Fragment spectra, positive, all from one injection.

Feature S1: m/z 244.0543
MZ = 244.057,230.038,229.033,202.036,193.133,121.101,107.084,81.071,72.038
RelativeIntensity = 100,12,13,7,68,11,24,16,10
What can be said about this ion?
Unknown. RT = 20.8 min

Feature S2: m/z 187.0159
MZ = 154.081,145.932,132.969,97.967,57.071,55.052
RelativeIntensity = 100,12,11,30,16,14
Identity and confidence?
Unknown. RT = 20.8 min

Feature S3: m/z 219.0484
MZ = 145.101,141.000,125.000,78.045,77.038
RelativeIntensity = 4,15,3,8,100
ion = -,C6H5O2S+ from *S(=O)(=O)c1ccccc1,-,-,C6H5+ phenyl
Which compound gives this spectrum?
Diphenylsulfone, O=S(=O)(c1ccccc1)c1ccccc1; C12H10O2S, [M+H]+. No standard was run. Class: Benzene and substituted derivatives. RT = 20.9 min.
Ranked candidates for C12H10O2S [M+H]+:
Diphenylsulfone, O=S(=O)(c1ccccc1)c1ccccc1 91%
something else 9%

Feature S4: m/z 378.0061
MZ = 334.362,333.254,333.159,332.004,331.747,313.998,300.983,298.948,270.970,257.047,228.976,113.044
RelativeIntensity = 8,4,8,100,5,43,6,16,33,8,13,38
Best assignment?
Unknown. RT = 20.9 min

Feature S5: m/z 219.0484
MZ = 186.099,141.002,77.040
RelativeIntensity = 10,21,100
ion = -,-,C6H5+ phenyl
What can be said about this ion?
Diphenylsulfone, O=S(=O)(c1ccccc1)c1ccccc1; C12H10O2S, [M+H]+. No standard was run. Class: Benzene and substituted derivatives. RT = 21.1 min.
Ranked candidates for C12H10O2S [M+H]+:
Diphenylsulfone, O=S(=O)(c1ccccc1)c1ccccc1 93%
something else 7%

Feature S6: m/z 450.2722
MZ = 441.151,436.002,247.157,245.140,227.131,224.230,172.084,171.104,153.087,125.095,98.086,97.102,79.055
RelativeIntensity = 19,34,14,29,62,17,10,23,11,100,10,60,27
ion = -,-,-,-,-,-,-,-,-,C8H13O+,-,C7H13+,C6H7+
Which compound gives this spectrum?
Ion formula C21H40NO9+; adduct and structure open. RT = 21.5 min

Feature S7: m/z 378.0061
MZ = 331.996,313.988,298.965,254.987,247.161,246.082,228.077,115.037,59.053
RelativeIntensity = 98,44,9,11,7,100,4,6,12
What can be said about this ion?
No confident match or formula. RT = 21.7 min

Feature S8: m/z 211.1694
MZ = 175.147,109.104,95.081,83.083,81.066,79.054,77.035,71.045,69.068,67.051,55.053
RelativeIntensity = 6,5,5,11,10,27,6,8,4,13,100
ion = C13H19+ (2 H2O lost),-,-,-,-,C6H7+,-,-,-,-,C4H7+
Best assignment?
Ion formula C13H23O2+; adduct and structure open. RT = 21.8 min

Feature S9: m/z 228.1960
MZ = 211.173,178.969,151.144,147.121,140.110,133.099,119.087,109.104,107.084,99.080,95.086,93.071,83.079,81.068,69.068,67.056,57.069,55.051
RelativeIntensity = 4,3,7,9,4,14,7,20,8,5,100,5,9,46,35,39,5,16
ion = -,-,-,-,-,-,C9H11+,-,C8H11+,C6H11O+,C7H11+,C7H9+,-,C6H9+,C5H9+,C5H7+,C4H9+,-
What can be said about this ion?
Ion formula C13H26NO2+; adduct and structure open. RT = 21.8 min

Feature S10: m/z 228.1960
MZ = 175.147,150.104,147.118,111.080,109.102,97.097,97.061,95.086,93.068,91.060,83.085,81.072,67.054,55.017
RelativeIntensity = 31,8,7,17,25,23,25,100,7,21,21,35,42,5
ion = C13H19+ (2 H2O + NH3 lost),-,C11H15+ (C2H11NO2 lost),C7H11O+,C8H13+,-,-,C7H11+,C7H9+,-,C6H11+,-,C5H7+,C3H3O+
Which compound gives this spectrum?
Ion formula C13H26NO2+; adduct and structure open. RT = 21.9 min

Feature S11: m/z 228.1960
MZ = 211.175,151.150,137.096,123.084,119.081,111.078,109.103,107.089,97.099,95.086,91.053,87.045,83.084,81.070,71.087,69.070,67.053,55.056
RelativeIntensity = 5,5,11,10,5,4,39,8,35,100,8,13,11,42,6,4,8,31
ion = -,-,-,-,-,-,-,-,-,C7H11+,C7H7+,C4H7O2+,C6H11+,C6H9+,C5H11+,-,C5H7+,C4H7+
Best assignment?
Ion formula C13H26NO2+; adduct and structure open. RT = 22.0 min

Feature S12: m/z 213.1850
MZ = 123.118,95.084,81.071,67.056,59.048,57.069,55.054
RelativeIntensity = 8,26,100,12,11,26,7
ion = C9H15+ (C4H10O2 lost),C7H11+,C6H9+,C5H7+,C3H7O+,C4H9+,C4H7+
What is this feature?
Ion formula C13H25O2+; adduct and structure open. RT = 22.0 min

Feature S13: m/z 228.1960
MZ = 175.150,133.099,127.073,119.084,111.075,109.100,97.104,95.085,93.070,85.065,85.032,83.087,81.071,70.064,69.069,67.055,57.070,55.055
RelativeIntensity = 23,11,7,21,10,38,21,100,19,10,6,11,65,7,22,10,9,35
ion = -,C10H13+ (C3H13NO2 lost),-,C9H11+,-,C8H13+,-,C7H11+,C7H9+,C5H9O+,-,C6H11+,C6H9+,C4H8N+,C5H9+,C5H7+,C4H9+,C4H7+
What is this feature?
Ion formula C13H26NO2+; adduct and structure open. RT = 22.1 min

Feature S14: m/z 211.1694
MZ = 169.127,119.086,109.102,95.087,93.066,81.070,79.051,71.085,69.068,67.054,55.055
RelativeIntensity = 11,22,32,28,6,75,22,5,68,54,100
ion = -,-,C8H13+,-,-,C6H9+,-,C5H11+,C5H9+,C5H7+,C4H7+
What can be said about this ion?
Ion formula C13H23O2+; adduct and structure open. RT = 22.2 min

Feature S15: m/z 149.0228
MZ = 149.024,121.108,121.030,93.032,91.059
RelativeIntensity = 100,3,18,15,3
ion = C8H5O3+ (precursor),-,C7H5O2+ (CO lost),C6H5O+ (C2O2 lost),-
What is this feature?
Ion formula C8H5O3+; adduct and structure open. RT = 22.2 min

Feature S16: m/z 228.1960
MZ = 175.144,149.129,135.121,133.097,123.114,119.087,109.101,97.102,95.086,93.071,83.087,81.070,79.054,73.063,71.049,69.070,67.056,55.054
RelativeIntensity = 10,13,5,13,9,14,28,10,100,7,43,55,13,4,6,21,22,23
ion = -,-,-,-,-,C9H11+,C8H13+,C7H13+,C7H11+,C7H9+,C6H11+,C6H9+,C6H7+,-,C4H7O+,C5H9+,C5H7+,C4H7+
Annotation?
Ion formula C13H26NO2+; adduct and structure open. RT = 22.2 min

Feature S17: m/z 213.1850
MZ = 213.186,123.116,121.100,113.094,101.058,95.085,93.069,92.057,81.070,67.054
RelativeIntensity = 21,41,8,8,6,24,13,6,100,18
ion = C13H25O2+ (precursor),C9H15+ (C4H10O2 lost),-,-,C5H9O2+,C7H11+,C7H9+,-,C6H9+,C5H7+
Which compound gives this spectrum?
Ion formula C13H25O2+; adduct and structure open. RT = 22.3 min

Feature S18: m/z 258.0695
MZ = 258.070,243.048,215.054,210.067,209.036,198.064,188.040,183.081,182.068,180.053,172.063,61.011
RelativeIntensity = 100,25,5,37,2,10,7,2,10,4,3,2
ion = C13H12N3OS+ (precursor),-,-,C12H8N3O+ (CH4S lost),-,C11H8N3O+ (C2H4S lost),-,-,-,-,-,C2H5S+
Identity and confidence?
Likely formula C13H11N3OS ([M+H]+, ion C13H12N3OS+). RT = 22.3 min

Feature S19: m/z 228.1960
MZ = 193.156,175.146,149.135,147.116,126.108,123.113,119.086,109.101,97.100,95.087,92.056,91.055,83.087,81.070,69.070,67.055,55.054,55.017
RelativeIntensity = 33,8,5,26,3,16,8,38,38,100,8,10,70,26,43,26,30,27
ion = C13H21O+ (H2O + NH3 lost),-,-,C11H15+ (C2H11NO2 lost),-,-,C9H11+,C8H13+,C7H13+,C7H11+,-,C7H7+,C6H11+,C6H9+,C5H9+,C5H7+,C4H7+,C3H3O+
Identity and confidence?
Ion formula C13H26NO2+; adduct and structure open. RT = 22.5 min

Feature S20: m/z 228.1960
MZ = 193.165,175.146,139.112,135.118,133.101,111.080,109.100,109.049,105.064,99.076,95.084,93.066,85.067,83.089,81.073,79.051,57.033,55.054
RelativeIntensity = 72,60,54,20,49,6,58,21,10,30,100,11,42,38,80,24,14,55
ion = -,C13H19+ (2 H2O + NH3 lost),C9H15O+ (C4H11NO lost),C10H15+ (C3H11NO2 lost),C10H13+ (C3H13NO2 lost),C7H11O+,C8H13+,-,-,-,C7H11+,-,-,-,-,-,C3H5O+,C4H7+
Annotation?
Ion formula C13H26NO2+; adduct and structure open. RT = 22.5 min

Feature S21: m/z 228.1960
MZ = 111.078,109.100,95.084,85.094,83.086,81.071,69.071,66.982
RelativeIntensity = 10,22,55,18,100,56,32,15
ion = C7H11O+,C8H13+,C7H11+,-,C6H11+,C6H9+,C5H9+,-
Annotation?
Ion formula C13H26NO2+; adduct and structure open. RT = 22.7 min

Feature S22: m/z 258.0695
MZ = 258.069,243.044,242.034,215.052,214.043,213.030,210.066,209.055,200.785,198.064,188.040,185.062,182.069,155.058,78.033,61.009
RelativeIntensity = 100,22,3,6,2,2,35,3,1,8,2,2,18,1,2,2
ion = C13H12N3OS+ (precursor),-,-,-,C11H8N3S+ (C2H4O lost),-,C12H8N3O+ (CH4S lost),-,-,C11H8N3O+ (C2H4S lost),-,-,C11H8N3+ (C2H4OS lost),-,C5H4N+,-
Identity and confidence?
Likely formula C13H11N3OS ([M+H]+, ion C13H12N3OS+). RT = 23.1 min

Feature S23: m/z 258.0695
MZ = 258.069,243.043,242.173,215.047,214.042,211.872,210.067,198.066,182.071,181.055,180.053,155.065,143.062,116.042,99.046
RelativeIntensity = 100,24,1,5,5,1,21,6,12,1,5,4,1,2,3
ion = C13H12N3OS+ (precursor),-,-,-,C11H8N3S+ (C2H4O lost),-,C12H8N3O+ (CH4S lost),C11H8N3O+ (C2H4S lost),C11H8N3+ (C2H4OS lost),-,C11H6N3+ (C2H6OS lost),-,C9H7N2+,-,-
Identity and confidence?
Likely formula C13H11N3OS ([M+H]+, ion C13H12N3OS+). RT = 23.3 min

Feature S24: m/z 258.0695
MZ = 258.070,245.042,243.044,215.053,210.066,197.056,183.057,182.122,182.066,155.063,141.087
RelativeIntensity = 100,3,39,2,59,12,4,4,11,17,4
ion = C13H12N3OS+ (precursor),-,-,-,C12H8N3O+ (CH4S lost),-,-,-,-,-,-
Best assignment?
Likely formula C13H11N3OS ([M+H]+, ion C13H12N3OS+). RT = 23.5 min

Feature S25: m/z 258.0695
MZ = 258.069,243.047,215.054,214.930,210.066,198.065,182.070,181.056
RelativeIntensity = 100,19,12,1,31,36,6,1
ion = C13H12N3OS+ (precursor),-,-,-,C12H8N3O+ (CH4S lost),C11H8N3O+ (C2H4S lost),C11H8N3+ (C2H4OS lost),-
What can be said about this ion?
Likely formula C13H11N3OS ([M+H]+, ion C13H12N3OS+). RT = 23.7 min

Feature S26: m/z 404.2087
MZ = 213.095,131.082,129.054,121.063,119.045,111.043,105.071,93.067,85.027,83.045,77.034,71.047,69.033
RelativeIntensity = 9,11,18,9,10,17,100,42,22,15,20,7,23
ion = -,-,C6H9O3+,C8H9O+,-,C6H7O2+,C8H9+,-,C4H5O2+,-,-,-,C4H5O+
Which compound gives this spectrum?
Likely formula C22H26O6 ([M+NH4]+, ion C22H30NO6+). RT = 24.2 min.
Ranked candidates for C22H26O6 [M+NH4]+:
Cc1ccc(C2OC3COC(c4ccc(C)cc4)OC3C(C(O)CO)O2)cc1 43%
Cc1ccc(C2OCC(C(O)C(O)C3COC(c4ccc(C)cc4)O3)O2)cc1 9%
Cc1ccccc1C1OC2COC(c3ccccc3C)OC2C(C(O)CO)O1 4%
Cc1ccc(C2OCC(C3OC(c4ccc(C)cc4)OC3C(O)CO)O2)cc1 3%
something else 41%

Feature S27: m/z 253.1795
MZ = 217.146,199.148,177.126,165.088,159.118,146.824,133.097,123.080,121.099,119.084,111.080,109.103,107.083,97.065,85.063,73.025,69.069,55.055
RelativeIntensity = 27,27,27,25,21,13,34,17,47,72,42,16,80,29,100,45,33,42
ion = -,C15H19+ (3 H2O lost),C12H17O+ (C3H8O2 lost),-,C12H15+ (C3H10O3 lost),-,-,C8H11O+,-,C9H11+,C7H11O+,-,-,C6H9O+,C5H9O+,-,C5H9+,C4H7+
What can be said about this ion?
Likely formula C15H24O3 ([M+H]+, ion C15H25O3+). RT = 24.7 min.
Ranked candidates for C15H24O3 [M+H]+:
7-methylidene-10-oxo-4-propan-2-ylundec-5-enoic acid, C=C(C=CC(CCC(=O)O)C(C)C)CCC(C)=O 39%
something else 61%

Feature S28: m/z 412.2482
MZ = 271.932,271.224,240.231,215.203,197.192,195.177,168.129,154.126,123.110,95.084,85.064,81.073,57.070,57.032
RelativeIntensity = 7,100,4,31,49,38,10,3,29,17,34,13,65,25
ion = -,C16H31O3+,C15H30NO+,-,C13H25O+,-,-,-,-,C7H11+,C5H9O+,-,C4H9+,C3H5O+
Best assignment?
Fragments are those of a lysophosphatidylethanolamine. Mass fits LPE 13:0, C18H38NO7P, as [M+H]+. RT = 24.7 min

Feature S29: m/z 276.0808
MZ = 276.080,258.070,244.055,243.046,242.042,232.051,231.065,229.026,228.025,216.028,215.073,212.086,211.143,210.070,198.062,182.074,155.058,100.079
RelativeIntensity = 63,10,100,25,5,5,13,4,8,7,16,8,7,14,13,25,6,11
ion = C13H14N3O2S+ (precursor),C13H12N3OS+ (H2O lost),C12H10N3OS+ (CH4O lost),-,-,-,-,-,-,-,-,-,-,C9H12N3OS+ (C4H2O lost),-,-,-,-
What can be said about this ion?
C13H13N3O2S, [M+H]+: Collismycin A or an isomer (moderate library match). O(C)c1cc(-c2ccccn2)nc(C=NO)c1SC. (Pyridines and derivatives). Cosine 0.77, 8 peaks. RT = 24.8 min

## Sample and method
Source: Nocardia sp.
MS platform: 6530A Q-TOF LC/MS
Sample: strain: CC227C; latitude and longitude as deposited: 26.59 N, 102.03 W
Project: Mexican Actinobacterial Isolates
Accession: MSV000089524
